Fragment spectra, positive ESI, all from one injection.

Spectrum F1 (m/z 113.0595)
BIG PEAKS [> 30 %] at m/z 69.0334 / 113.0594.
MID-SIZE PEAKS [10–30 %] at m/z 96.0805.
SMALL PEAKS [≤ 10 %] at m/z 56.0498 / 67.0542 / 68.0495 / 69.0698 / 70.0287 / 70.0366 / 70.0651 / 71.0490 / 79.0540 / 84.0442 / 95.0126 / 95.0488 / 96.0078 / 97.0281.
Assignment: The ion is C6H9O2+. Possibly formed in the source. Estimated probability 1.00. Elutes at 251 s.
Peak formulas, by exact mass: 67.0542 C5H7+; 69.0334 C4H5O+; 69.0698 C5H9+; 113.0594 precursor

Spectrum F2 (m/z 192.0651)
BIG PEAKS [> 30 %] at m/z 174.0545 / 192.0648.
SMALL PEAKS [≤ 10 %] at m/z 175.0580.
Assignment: The ion is C10H10NO3+. Estimated probability 1.00. Elutes at 252 s.
Peak formulas, by exact mass: 174.0545 C10H8NO2+; 192.0648 precursor

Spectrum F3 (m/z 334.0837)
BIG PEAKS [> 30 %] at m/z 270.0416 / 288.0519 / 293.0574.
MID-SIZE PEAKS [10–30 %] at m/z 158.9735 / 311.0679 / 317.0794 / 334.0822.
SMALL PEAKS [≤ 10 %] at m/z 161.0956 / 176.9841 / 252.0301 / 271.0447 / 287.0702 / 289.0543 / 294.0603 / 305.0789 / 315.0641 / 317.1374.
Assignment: Unassigned. Elutes at 252 s.

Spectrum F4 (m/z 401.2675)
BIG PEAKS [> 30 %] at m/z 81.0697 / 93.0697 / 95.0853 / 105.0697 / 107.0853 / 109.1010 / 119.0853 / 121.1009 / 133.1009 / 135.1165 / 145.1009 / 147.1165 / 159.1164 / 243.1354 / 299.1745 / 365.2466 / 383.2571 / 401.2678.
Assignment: The ion is C25H37O4+. Estimated probability 1.00. Elutes at 253 s.
Peak formulas, by exact mass: 81.0697 C6H9+; 93.0697 C7H9+; 95.0853 C7H11+; 105.0697 C8H9+; 107.0853 C8H11+; 109.1010 C8H13+; 119.0853 C9H11+; 121.1009 C9H13+; 133.1009 C10H13+; 135.1165 C10H15+; 145.1009 C11H13+; 147.1165 C11H15+; 159.1164 C12H15+; 365.2466 C25H33O2+; 383.2571 C25H35O3+; 401.2678 precursor

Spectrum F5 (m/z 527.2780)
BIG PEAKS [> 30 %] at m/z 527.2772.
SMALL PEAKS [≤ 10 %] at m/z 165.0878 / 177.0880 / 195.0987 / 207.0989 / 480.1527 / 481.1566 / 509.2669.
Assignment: No annotation. Elutes at 254 s.

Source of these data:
Species: Alternaria
Acquired on: Q Exactive
Material: fungal culture extract
Method: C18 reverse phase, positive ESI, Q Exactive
Time: 3 weeks
Extract: ethyl acetate
Title: Chemical and Genetic Fungal Diversity
Accession: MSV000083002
